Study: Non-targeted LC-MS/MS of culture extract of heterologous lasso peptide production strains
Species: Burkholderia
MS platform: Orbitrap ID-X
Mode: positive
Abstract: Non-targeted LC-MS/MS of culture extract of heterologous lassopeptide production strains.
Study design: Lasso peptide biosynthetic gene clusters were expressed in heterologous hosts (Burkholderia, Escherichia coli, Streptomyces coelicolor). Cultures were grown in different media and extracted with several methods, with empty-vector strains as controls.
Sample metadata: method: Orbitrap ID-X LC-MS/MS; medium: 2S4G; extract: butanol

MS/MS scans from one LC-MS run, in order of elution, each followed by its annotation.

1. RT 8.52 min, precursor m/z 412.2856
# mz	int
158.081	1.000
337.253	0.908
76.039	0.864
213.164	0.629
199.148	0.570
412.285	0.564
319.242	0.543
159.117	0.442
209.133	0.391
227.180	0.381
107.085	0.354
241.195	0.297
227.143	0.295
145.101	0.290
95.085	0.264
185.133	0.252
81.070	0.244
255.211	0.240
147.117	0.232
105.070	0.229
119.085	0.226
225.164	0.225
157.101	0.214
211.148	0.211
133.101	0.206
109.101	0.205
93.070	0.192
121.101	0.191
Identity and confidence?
Composition C26H38NO3+; not identified further. Likely class: Steroids and steroid derivatives.
Assigned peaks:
  m/z 76.039 C2H6NO2+
  m/z 81.070 C6H9+
  m/z 93.070 C7H9+
  m/z 95.085 C7H11+
  m/z 105.070 C8H9+
  m/z 107.085 C8H11+
  m/z 109.101 C8H13+
  m/z 119.085 C9H11+
  m/z 121.101 C9H13+
  m/z 133.101 C10H13+
  m/z 145.101 C11H13+
  m/z 147.117 C11H15+
  m/z 157.101 C12H13+
  m/z 158.081 C7H12NO3+
  m/z 159.117 C12H15+
  m/z 185.133 C14H17+
  m/z 199.148 C15H19+
  m/z 209.133 C16H17+
  m/z 211.148 C16H19+
  m/z 213.164 C16H21+
  m/z 225.164 C17H21+
  m/z 227.143 C16H19O+
  m/z 227.180 C17H23+
  m/z 241.195 C18H25+
  m/z 255.211 C19H27+
  m/z 319.242 C24H31+ (C2H7NO3 lost)
  m/z 337.253 C24H33O+ (C2H5NO2 lost)
  m/z 412.285 C26H38NO3+ (precursor)

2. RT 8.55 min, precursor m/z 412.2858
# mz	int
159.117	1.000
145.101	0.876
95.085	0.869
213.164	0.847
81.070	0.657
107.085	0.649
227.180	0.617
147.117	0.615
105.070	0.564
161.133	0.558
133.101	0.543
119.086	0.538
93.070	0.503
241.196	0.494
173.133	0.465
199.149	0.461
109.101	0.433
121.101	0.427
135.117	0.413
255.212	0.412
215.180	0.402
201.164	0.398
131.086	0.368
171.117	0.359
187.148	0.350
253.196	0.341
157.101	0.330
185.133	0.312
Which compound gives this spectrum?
Level 3: related to the [M+H]+ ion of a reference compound, CC12CCC(O)CC1=CCC1C2CCC2(C)C(Nc3cc(C(=O)O)ccc3O)CCC12, with +H2 -O (-13.9793 Da). That gives C26H37NO3 ([M+H]+). Treat the relationship as a lead only.
Assigned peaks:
  m/z 81.070 C6H9+
  m/z 93.070 C7H9+
  m/z 95.085 C7H11+
  m/z 105.070 C8H9+
  m/z 107.085 C8H11+
  m/z 109.101 C8H13+
  m/z 119.086 C9H11+
  m/z 121.101 C9H13+
  m/z 131.086 C10H11+
  m/z 133.101 C10H13+
  m/z 135.117 C10H15+
  m/z 145.101 C11H13+
  m/z 147.117 C11H15+
  m/z 157.101 C12H13+
  m/z 159.117 C12H15+
  m/z 161.133 C12H17+
  m/z 171.117 C13H15+
  m/z 173.133 C13H17+
  m/z 185.133 C14H17+
  m/z 187.148 C14H19+
  m/z 199.149 C15H19+
  m/z 201.164 C15H21+
  m/z 213.164 C16H21+
  m/z 227.180 C17H23+
  m/z 241.196 C18H25+
  m/z 255.212 C19H27+

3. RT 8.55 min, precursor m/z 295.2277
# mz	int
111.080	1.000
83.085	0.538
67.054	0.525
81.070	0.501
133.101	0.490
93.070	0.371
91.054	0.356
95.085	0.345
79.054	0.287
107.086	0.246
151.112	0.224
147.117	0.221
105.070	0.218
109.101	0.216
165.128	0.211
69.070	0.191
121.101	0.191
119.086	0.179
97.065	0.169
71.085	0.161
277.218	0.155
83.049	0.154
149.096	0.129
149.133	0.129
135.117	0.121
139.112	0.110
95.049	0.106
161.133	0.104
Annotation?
Composition C18H31O3+; not identified further.
Assigned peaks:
  m/z 67.054 C5H7+
  m/z 69.070 C5H9+
  m/z 71.085 C5H11+
  m/z 79.054 C6H7+
  m/z 81.070 C6H9+
  m/z 83.049 C5H7O+
  m/z 83.085 C6H11+
  m/z 91.054 C7H7+
  m/z 93.070 C7H9+
  m/z 95.049 C6H7O+
  m/z 95.085 C7H11+
  m/z 97.065 C6H9O+
  m/z 105.070 C8H9+
  m/z 107.086 C8H11+
  m/z 109.101 C8H13+
  m/z 111.080 C7H11O+
  m/z 119.086 C9H11+
  m/z 121.101 C9H13+
  m/z 133.101 C10H13+
  m/z 135.117 C10H15+
  m/z 139.112 C9H15O+
  m/z 147.117 C11H15+
  m/z 149.096 C10H13O+
  m/z 149.133 C11H17+
  m/z 151.112 C10H15O+
  m/z 161.133 C12H17+
  m/z 165.128 C11H17O+

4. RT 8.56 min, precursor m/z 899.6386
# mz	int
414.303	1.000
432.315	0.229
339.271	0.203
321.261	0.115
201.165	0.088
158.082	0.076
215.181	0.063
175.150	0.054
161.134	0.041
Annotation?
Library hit: Glycoursodeoxycholic acid; C26H43NO5; [2M+H]+; CC(CCC(=O)NCC(=O)O)C1CCC2C3C(O)CC4CC(O)CCC4(C)C3CCC12C. The isomer glycodeoxycholic acid (CC(CCC(=O)NCC(=O)O)C1CCC2C3CCC4CC(O)CCC4(C)C3CC(O)C12C) fits about as well. Class: Steroids and steroid derivatives.
Assigned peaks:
  m/z 414.303 C29H38N2+•
  m/z 432.315 C29H40N2O+•

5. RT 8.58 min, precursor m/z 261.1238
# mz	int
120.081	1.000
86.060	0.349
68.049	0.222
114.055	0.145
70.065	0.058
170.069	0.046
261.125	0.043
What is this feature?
Likely formula C14H16N2O3 ([M+H]+, ion C14H17N2O3+). Likely class: Carboxylic acids and derivatives.
Possible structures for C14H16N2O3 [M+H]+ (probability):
  cyclo(Phe-4-Hyp), O=C1C(Cc2ccccc2)N=C(O)C2CC(O)CN12 (30%)
  cyclo(tyrosyl-prolyl), O=C1NC(Cc2ccc(O)cc2)C(=O)N2CCCC12 (27%)
  cyclo(-L-Phe-D-6-Hyp), O=C1C(Cc2ccccc2)N=C(O)C2(O)CCCN12 (9%)
  O=C1NC(Cc2ccccc2)C(=O)N2CCC(O)C12 (3%)
  something else (31%)
Assigned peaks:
  m/z 68.049 C4H6N+
  m/z 70.065 C4H8N+
  m/z 86.060 C4H8NO+
  m/z 114.055 C5H8NO2+
  m/z 120.081 C8H10N+
  m/z 261.125 C14H17N2O3+ (precursor)

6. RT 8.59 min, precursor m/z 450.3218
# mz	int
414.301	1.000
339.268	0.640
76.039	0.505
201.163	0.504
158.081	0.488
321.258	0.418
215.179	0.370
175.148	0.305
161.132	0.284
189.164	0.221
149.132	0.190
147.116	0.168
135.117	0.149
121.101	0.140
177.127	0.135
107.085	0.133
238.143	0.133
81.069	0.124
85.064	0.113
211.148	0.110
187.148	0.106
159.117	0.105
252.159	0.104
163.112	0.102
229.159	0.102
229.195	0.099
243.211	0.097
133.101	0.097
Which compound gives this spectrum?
Level 2: Glycoursodeoxycholic acid | C26H43NO5 | [M+H]+ | C12CCC3(C)C(C(C)CCC(=O)NCC(=O)O)CCC3C1C(O)CC1CC(O)CCC12C. Compound class: Lipids and lipid-like molecules > Steroids and steroid derivatives.
Assigned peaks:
  m/z 76.039 C2H6NO2+
  m/z 81.069 C6H9+
  m/z 85.064 C5H9O+
  m/z 107.085 C8H11+
  m/z 121.101 C9H13+
  m/z 133.101 C10H13+
  m/z 135.117 C10H15+
  m/z 147.116 C11H15+
  m/z 149.132 C11H17+
  m/z 158.081 C7H12NO3+ (*C(C)CCC(=O)NCC(=O)O)
  m/z 159.117 C12H15+
  m/z 161.132 C12H17+
  m/z 163.112 C11H15O+
  m/z 175.148 C13H19+
  m/z 177.127 C12H17O+
  m/z 187.148 C14H19+
  m/z 189.164 C14H21+
  m/z 201.163 C15H21+
  m/z 211.148 C16H19+
  m/z 215.179 C16H23+
  m/z 229.159 C16H21O+
  m/z 238.143 C13H20NO3+
  m/z 243.211 C18H27+
  m/z 321.258 C24H33+
  m/z 339.268 C24H35O+
  m/z 414.301 C26H40NO3+ (2 H2O lost)

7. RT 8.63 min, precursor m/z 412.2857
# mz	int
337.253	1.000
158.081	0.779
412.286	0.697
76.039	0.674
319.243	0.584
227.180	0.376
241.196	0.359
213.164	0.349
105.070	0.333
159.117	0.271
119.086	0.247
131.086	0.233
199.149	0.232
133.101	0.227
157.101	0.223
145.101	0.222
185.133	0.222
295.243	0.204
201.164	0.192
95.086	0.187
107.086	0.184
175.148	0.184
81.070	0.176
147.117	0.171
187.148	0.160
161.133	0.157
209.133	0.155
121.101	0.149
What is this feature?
Level 3: related to the [M+H-2H2O]+ ion of Glycoursodeoxycholic acid, CC(CCC(=O)NCC(=O)O)C1CCC2C3C(O)CC4CC(O)CCC4(C)C3CCC12C, with -H2 (-2.0157 Da). Ion formula C26H38NO3+. Treat the relationship as a lead only.
Assigned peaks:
  m/z 76.039 C2H6NO2+
  m/z 81.070 C6H9+
  m/z 95.086 C7H11+
  m/z 105.070 C8H9+
  m/z 107.086 C8H11+
  m/z 119.086 C9H11+
  m/z 121.101 C9H13+
  m/z 131.086 C10H11+
  m/z 133.101 C10H13+
  m/z 145.101 C11H13+
  m/z 147.117 C11H15+
  m/z 157.101 C12H13+
  m/z 158.081 C7H12NO3+
  m/z 159.117 C12H15+
  m/z 161.133 C12H17+
  m/z 175.148 C13H19+
  m/z 185.133 C14H17+
  m/z 187.148 C14H19+
  m/z 199.149 C15H19+
  m/z 201.164 C15H21+
  m/z 209.133 C16H17+
  m/z 213.164 C16H21+
  m/z 227.180 C17H23+
  m/z 241.196 C18H25+
  m/z 319.243 C24H31+ (C2H7NO3 lost)
  m/z 337.253 C24H33O+ (C2H5NO2 lost)
  m/z 412.286 C26H38NO3+ (precursor)

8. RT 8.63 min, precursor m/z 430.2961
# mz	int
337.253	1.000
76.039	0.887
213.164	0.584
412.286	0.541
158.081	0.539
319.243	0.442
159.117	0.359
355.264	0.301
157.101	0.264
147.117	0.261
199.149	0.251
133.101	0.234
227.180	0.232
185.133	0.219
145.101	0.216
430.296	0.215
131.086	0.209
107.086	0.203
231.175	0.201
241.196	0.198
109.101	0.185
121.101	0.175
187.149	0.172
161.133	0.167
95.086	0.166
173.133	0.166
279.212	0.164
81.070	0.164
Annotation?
Composition C26H40NO4+; not identified further. Likely class: Steroids and steroid derivatives.
Assigned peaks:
  m/z 76.039 C2H6NO2+
  m/z 81.070 C6H9+
  m/z 95.086 C7H11+
  m/z 107.086 C8H11+
  m/z 109.101 C8H13+
  m/z 121.101 C9H13+
  m/z 131.086 C10H11+
  m/z 133.101 C10H13+
  m/z 145.101 C11H13+
  m/z 147.117 C11H15+
  m/z 157.101 C12H13+
  m/z 158.081 C7H12NO3+
  m/z 159.117 C12H15+
  m/z 161.133 C12H17+
  m/z 173.133 C13H17+
  m/z 185.133 C14H17+
  m/z 187.149 C14H19+
  m/z 199.149 C15H19+
  m/z 213.164 C16H21+
  m/z 227.180 C17H23+
  m/z 231.175 C16H23O+
  m/z 241.196 C18H25+
  m/z 279.212 C21H27+
  m/z 319.243 C24H31+
  m/z 337.253 C24H33O+ (C2H7NO3 lost)
  m/z 355.264 C24H35O2+ (C2H5NO2 lost)
  m/z 412.286 C26H38NO3+ (H2O lost)
  m/z 430.296 C26H40NO4+ (precursor)

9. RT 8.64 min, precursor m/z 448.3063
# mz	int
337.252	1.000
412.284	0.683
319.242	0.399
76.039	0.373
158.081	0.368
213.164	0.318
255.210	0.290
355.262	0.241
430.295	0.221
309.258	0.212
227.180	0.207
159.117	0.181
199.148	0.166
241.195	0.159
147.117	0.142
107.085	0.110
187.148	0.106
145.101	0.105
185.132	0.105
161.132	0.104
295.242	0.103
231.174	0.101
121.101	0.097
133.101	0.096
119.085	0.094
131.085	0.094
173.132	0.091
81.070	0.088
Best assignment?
Composition C26H42NO5+; not identified further. Likely class: Steroids and steroid derivatives.
Assigned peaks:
  m/z 76.039 C2H6NO2+
  m/z 81.070 C6H9+
  m/z 107.085 C8H11+
  m/z 119.085 C9H11+
  m/z 121.101 C9H13+
  m/z 131.085 C10H11+
  m/z 133.101 C10H13+
  m/z 145.101 C11H13+
  m/z 147.117 C11H15+
  m/z 158.081 C7H12NO3+
  m/z 159.117 C12H15+
  m/z 161.132 C12H17+
  m/z 173.132 C13H17+
  m/z 185.132 C14H17+
  m/z 187.148 C14H19+
  m/z 199.148 C15H19+
  m/z 213.164 C16H21+
  m/z 227.180 C17H23+
  m/z 231.174 C16H23O+
  m/z 241.195 C18H25+
  m/z 255.210 C19H27+
  m/z 295.242 C22H31+
  m/z 309.258 C23H33+
  m/z 319.242 C24H31+
  m/z 337.252 C24H33O+
  m/z 355.262 C24H35O2+ (C2H7NO3 lost)
  m/z 412.284 C26H38NO3+ (2 H2O lost)
  m/z 430.295 C26H40NO4+ (H2O lost)

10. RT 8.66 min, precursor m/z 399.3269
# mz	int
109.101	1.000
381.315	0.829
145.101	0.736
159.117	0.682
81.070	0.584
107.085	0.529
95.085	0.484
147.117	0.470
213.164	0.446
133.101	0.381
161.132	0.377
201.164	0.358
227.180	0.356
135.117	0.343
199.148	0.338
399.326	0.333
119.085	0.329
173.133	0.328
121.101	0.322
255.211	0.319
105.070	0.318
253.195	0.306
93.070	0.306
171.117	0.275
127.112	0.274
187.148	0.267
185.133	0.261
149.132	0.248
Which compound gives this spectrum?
Composition C27H43O2+; not identified further. Likely class: Steroids and steroid derivatives.
Assigned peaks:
  m/z 81.070 C6H9+
  m/z 93.070 C7H9+
  m/z 95.085 C7H11+
  m/z 105.070 C8H9+
  m/z 107.085 C8H11+
  m/z 109.101 C8H13+
  m/z 119.085 C9H11+
  m/z 121.101 C9H13+
  m/z 127.112 C8H15O+
  m/z 133.101 C10H13+
  m/z 135.117 C10H15+
  m/z 145.101 C11H13+
  m/z 147.117 C11H15+
  m/z 149.132 C11H17+
  m/z 159.117 C12H15+
  m/z 161.132 C12H17+
  m/z 171.117 C13H15+
  m/z 173.133 C13H17+
  m/z 185.133 C14H17+
  m/z 187.148 C14H19+
  m/z 199.148 C15H19+
  m/z 201.164 C15H21+
  m/z 213.164 C16H21+
  m/z 227.180 C17H23+
  m/z 253.195 C19H25+
  m/z 255.211 C19H27+
  m/z 381.315 C27H41O+ (H2O lost)
  m/z 399.326 C27H43O2+ (precursor)

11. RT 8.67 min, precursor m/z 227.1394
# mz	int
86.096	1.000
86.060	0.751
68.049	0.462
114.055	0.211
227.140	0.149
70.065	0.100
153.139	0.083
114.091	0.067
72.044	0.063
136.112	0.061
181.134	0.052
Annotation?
cyclo(L-Leu-L-4-Hyp), C11H18N2O3, [M+H]+, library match (level 2). SMILES CC(C)CC1NC(=O)C2CC(O)CN2C1=O Regioisomers cannot be ruled out by MS2. Compound class: Organic acids and derivatives > Carboxylic acids and derivatives.
Assigned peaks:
  m/z 68.049 C4H6N+
  m/z 70.065 C4H8N+
  m/z 72.044 C3H6NO+
  m/z 86.060 C4H8NO+
  m/z 86.096 C5H12N+
  m/z 114.055 C5H8NO2+
  m/z 114.091 C6H12NO+
  m/z 136.112 C9H14N+ (C2H5NO3 lost)
  m/z 153.139 C9H17N2+ (C2H2O3 lost)
  m/z 181.134 C10H17N2O+ (CH2O2 lost)
  m/z 227.140 C11H19N2O3+ (precursor)

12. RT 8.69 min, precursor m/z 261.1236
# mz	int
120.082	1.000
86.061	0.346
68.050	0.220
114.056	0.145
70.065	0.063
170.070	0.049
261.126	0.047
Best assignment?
Likely formula C14H16N2O3 ([M+H]+, ion C14H17N2O3+). Likely class: Carboxylic acids and derivatives.
Possible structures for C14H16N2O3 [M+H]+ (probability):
  cyclo(Phe-4-Hyp), O=C1C(Cc2ccccc2)N=C(O)C2CC(O)CN12 (30%)
  cyclo(tyrosyl-prolyl), O=C1NC(Cc2ccc(O)cc2)C(=O)N2CCCC12 (27%)
  cyclo(-L-Phe-D-6-Hyp), O=C1C(Cc2ccccc2)N=C(O)C2(O)CCCN12 (9%)
  O=C1NC(Cc2ccccc2)C(=O)N2CCC(O)C12 (3%)
  something else (31%)
Assigned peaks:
  m/z 68.050 C4H6N+
  m/z 70.065 C4H8N+
  m/z 86.061 C4H8NO+
  m/z 114.056 C5H8NO2+
  m/z 120.082 C8H10N+
  m/z 261.126 C14H17N2O3+ (precursor)

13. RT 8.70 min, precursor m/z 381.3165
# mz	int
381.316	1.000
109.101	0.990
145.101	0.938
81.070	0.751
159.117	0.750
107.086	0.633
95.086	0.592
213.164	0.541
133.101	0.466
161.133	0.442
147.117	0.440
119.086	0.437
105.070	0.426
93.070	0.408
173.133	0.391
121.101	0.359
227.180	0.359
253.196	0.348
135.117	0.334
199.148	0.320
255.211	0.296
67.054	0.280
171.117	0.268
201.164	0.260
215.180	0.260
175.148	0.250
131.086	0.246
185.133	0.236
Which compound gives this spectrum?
Composition C27H41O+; not identified further. Likely class: Steroids and steroid derivatives.
Assigned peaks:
  m/z 67.054 C5H7+
  m/z 81.070 C6H9+
  m/z 93.070 C7H9+
  m/z 95.086 C7H11+
  m/z 105.070 C8H9+
  m/z 107.086 C8H11+
  m/z 109.101 C8H13+
  m/z 119.086 C9H11+
  m/z 121.101 C9H13+
  m/z 131.086 C10H11+
  m/z 133.101 C10H13+
  m/z 135.117 C10H15+
  m/z 145.101 C11H13+
  m/z 147.117 C11H15+
  m/z 159.117 C12H15+
  m/z 161.133 C12H17+
  m/z 171.117 C13H15+
  m/z 173.133 C13H17+
  m/z 175.148 C13H19+
  m/z 185.133 C14H17+
  m/z 199.148 C15H19+
  m/z 201.164 C15H21+
  m/z 213.164 C16H21+
  m/z 215.180 C16H23+
  m/z 227.180 C17H23+
  m/z 253.196 C19H25+
  m/z 255.211 C19H27+
  m/z 381.316 C27H41O+ (precursor)

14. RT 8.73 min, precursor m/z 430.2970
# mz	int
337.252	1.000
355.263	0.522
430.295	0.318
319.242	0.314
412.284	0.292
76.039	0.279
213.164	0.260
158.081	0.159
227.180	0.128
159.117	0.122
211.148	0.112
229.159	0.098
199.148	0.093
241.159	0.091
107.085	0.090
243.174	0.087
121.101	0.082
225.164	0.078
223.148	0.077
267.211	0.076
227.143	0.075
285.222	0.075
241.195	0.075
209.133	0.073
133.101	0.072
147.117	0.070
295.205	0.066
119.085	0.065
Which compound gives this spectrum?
Composition C26H40NO4+; not identified further. Likely class: Steroids and steroid derivatives.
Assigned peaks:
  m/z 76.039 C2H6NO2+
  m/z 107.085 C8H11+
  m/z 119.085 C9H11+
  m/z 121.101 C9H13+
  m/z 133.101 C10H13+
  m/z 147.117 C11H15+
  m/z 158.081 C7H12NO3+
  m/z 159.117 C12H15+
  m/z 199.148 C15H19+
  m/z 209.133 C16H17+
  m/z 211.148 C16H19+
  m/z 213.164 C16H21+
  m/z 223.148 C17H19+
  m/z 225.164 C17H21+
  m/z 227.143 C16H19O+
  m/z 227.180 C17H23+
  m/z 229.159 C16H21O+
  m/z 241.159 C17H21O+
  m/z 241.195 C18H25+
  m/z 243.174 C17H23O+
  m/z 267.211 C20H27+
  m/z 285.222 C20H29O+
  m/z 295.205 C21H27O+
  m/z 319.242 C24H31+
  m/z 337.252 C24H33O+ (C2H7NO3 lost)
  m/z 355.263 C24H35O2+ (C2H5NO2 lost)
  m/z 412.284 C26H38NO3+ (H2O lost)
  m/z 430.295 C26H40NO4+ (precursor)

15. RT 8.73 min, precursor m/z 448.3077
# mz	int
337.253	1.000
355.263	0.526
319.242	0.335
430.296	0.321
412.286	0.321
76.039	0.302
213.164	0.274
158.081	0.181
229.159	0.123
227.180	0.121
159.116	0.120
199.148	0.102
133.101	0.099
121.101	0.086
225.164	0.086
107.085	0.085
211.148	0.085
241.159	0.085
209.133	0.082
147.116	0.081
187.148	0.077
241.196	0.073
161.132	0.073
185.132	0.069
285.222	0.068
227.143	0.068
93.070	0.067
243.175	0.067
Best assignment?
Composition C26H42NO5+; not identified further. Likely class: Steroids and steroid derivatives.
Assigned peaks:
  m/z 76.039 C2H6NO2+
  m/z 93.070 C7H9+
  m/z 107.085 C8H11+
  m/z 121.101 C9H13+
  m/z 133.101 C10H13+
  m/z 147.116 C11H15+
  m/z 158.081 C7H12NO3+
  m/z 159.116 C12H15+
  m/z 161.132 C12H17+
  m/z 185.132 C14H17+
  m/z 187.148 C14H19+
  m/z 199.148 C15H19+
  m/z 209.133 C16H17+
  m/z 211.148 C16H19+
  m/z 213.164 C16H21+
  m/z 225.164 C17H21+
  m/z 227.143 C16H19O+
  m/z 227.180 C17H23+
  m/z 229.159 C16H21O+
  m/z 241.159 C17H21O+
  m/z 241.196 C18H25+
  m/z 243.175 C17H23O+
  m/z 285.222 C20H29O+
  m/z 319.242 C24H31+
  m/z 337.253 C24H33O+
  m/z 355.263 C24H35O2+ (C2H7NO3 lost)
  m/z 412.286 C26H38NO3+ (2 H2O lost)
  m/z 430.296 C26H40NO4+ (H2O lost)

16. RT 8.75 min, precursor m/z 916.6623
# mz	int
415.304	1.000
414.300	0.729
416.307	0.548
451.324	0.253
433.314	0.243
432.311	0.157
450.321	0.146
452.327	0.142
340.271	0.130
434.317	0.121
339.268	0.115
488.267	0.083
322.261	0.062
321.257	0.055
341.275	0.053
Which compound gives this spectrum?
Composition C52H90N3O10+; not identified further. This ion alone may not settle the call.
Assigned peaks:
  m/z 321.257 C24H33+
  m/z 339.268 C24H35O+
  m/z 414.300 C26H40NO3+
  m/z 416.307 C28H38N3+
  m/z 432.311 C26H42NO4+
  m/z 450.321 C26H44NO5+
  m/z 452.327 C28H42N3O2+

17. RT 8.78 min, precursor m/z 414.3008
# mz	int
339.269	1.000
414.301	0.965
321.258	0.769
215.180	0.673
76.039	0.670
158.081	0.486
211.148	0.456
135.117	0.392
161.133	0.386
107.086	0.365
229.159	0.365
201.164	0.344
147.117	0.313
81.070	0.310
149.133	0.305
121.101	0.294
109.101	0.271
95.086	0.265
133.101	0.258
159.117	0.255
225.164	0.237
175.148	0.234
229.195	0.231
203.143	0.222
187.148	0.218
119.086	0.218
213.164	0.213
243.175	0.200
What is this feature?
Composition C26H40NO3+; not identified further. Likely class: Steroids and steroid derivatives. May be an in-source fragment.
Assigned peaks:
  m/z 76.039 C2H6NO2+
  m/z 81.070 C6H9+
  m/z 95.086 C7H11+
  m/z 107.086 C8H11+
  m/z 109.101 C8H13+
  m/z 119.086 C9H11+
  m/z 121.101 C9H13+
  m/z 133.101 C10H13+
  m/z 135.117 C10H15+
  m/z 147.117 C11H15+
  m/z 149.133 C11H17+
  m/z 158.081 C7H12NO3+
  m/z 159.117 C12H15+
  m/z 161.133 C12H17+
  m/z 175.148 C13H19+
  m/z 187.148 C14H19+
  m/z 201.164 C15H21+
  m/z 203.143 C14H19O+
  m/z 211.148 C16H19+
  m/z 213.164 C16H21+
  m/z 215.180 C16H23+
  m/z 225.164 C17H21+
  m/z 229.159 C16H21O+
  m/z 229.195 C17H25+
  m/z 243.175 C17H23O+
  m/z 321.258 C24H33+ (C2H7NO3 lost)
  m/z 339.269 C24H35O+ (C2H5NO2 lost)
  m/z 414.301 C26H40NO3+ (precursor)

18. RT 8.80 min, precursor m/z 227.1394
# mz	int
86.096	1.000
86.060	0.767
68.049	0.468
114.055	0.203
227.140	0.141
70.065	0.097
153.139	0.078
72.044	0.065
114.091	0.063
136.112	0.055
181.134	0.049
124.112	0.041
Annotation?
Level 2: cyclo(L-Leu-L-4-Hyp) | C11H18N2O3 | [M+H]+ | CC(C)CC1NC(=O)C2CC(O)CN2C1=O Isomers are not excluded. Belongs to Carboxylic acids and derivatives.
Assigned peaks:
  m/z 68.049 C4H6N+
  m/z 70.065 C4H8N+
  m/z 72.044 C3H6NO+
  m/z 86.060 C4H8NO+
  m/z 86.096 C5H12N+
  m/z 114.055 C5H8NO2+
  m/z 114.091 C6H12NO+
  m/z 124.112 C8H14N+
  m/z 136.112 C9H14N+ (C2H5NO3 lost)
  m/z 153.139 C9H17N2+ (C2H2O3 lost)
  m/z 181.134 C10H17N2O+ (CH2O2 lost)
  m/z 227.140 C11H19N2O3+ (precursor)

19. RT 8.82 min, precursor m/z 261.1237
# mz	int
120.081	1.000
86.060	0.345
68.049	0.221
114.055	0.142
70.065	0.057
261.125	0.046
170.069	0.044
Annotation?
C14H16N2O3, [M+H]+: cyclo(Phe-4-Hyp) or an isomer (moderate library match). O=C1NC(Cc2ccccc2)C(=O)N2CC(O)CC12. Belongs to Organic acids and derivatives > Carboxylic acids and derivatives.
Assigned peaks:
  m/z 68.049 C4H6N+
  m/z 70.065 C4H8N+
  m/z 86.060 C4H8NO+
  m/z 114.055 C5H8NO2+
  m/z 120.081 C8H10N+
  m/z 261.125 C14H17N2O3+ (precursor)

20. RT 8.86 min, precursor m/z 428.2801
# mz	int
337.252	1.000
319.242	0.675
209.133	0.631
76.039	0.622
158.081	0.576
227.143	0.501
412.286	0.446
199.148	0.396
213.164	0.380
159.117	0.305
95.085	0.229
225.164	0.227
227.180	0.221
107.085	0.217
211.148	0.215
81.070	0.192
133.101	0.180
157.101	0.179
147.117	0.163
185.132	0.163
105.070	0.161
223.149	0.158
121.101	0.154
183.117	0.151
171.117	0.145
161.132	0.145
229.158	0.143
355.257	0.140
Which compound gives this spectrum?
Level 3: related to the [M+H-2H2O]+ ion of glycocholic acid, CC(CCC(=O)NCC(=O)O)C1CCC2C3C(O)CC4CC(O)CCC4(C)C3CC(O)C12C, with -H2 (-2.0157 Da). That gives C26H38NO4+.
Assigned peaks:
  m/z 76.039 C2H6NO2+
  m/z 81.070 C6H9+
  m/z 95.085 C7H11+
  m/z 105.070 C8H9+
  m/z 107.085 C8H11+
  m/z 121.101 C9H13+
  m/z 133.101 C10H13+
  m/z 147.117 C11H15+
  m/z 157.101 C12H13+
  m/z 158.081 C7H12NO3+
  m/z 159.117 C12H15+
  m/z 161.132 C12H17+
  m/z 171.117 C13H15+
  m/z 183.117 C14H15+
  m/z 185.132 C14H17+
  m/z 199.148 C15H19+
  m/z 209.133 C16H17+
  m/z 211.148 C16H19+
  m/z 213.164 C16H21+
  m/z 223.149 C17H19+
  m/z 225.164 C17H21+
  m/z 227.143 C16H19O+
  m/z 227.180 C17H23+
  m/z 319.242 C24H31+
  m/z 337.252 C24H33O+ (C2H5NO3 lost)

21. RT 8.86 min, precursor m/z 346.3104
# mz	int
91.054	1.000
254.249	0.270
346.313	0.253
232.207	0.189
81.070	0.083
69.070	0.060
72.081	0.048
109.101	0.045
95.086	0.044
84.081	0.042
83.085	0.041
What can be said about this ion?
Likely formula C23H40NO ([M]+, ion C23H40NO+). Likely class: Benzene and substituted derivatives.
Possible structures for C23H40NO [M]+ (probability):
  CC(=O)CCCCCCCCCCCC[N+](C)(C)Cc1ccccc1 (6%)
  CCCCCCCCCCCC(=O)CC[N+](C)(C)Cc1ccccc1 (in silico) (4%)
  CCCCCCCCC(=O)CCCCC[N+](C)(C)Cc1ccccc1 (in silico) (3%)
  something else (87%)
Assigned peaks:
  m/z 69.070 C5H9+
  m/z 72.081 C4H10N+
  m/z 81.070 C6H9+
  m/z 83.085 C6H11+
  m/z 84.081 C5H10N+
  m/z 91.054 C7H7+
  m/z 95.086 C7H11+
  m/z 109.101 C8H13+
  m/z 232.207 C16H26N+
  m/z 254.249 C16H32NO+ (C7H8 lost)
  m/z 346.313 C23H40NO+ (precursor)

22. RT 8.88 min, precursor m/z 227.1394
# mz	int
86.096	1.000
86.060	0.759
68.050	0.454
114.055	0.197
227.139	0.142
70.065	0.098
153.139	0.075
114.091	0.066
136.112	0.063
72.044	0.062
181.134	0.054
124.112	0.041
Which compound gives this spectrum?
[M+H]+ of cyclo(L-Leu-L-4-Hyp) (C11H18N2O3); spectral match. C12CC(O)CN1C(=O)C(CC(C)C)NC2=O Isomers are not excluded. (Carboxylic acids and derivatives).
Assigned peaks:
  m/z 68.050 C4H6N+
  m/z 70.065 C4H8N+
  m/z 72.044 C3H6NO+
  m/z 86.060 C4H8NO+
  m/z 86.096 C5H12N+
  m/z 114.055 C5H8NO2+
  m/z 114.091 C6H12NO+
  m/z 124.112 C8H14N+
  m/z 136.112 C9H14N+ (C2H5NO3 lost)
  m/z 153.139 C9H17N2+ (C2H2O3 lost)
  m/z 181.134 C10H17N2O+ (CH2O2 lost)
  m/z 227.139 C11H19N2O3+ (precursor)
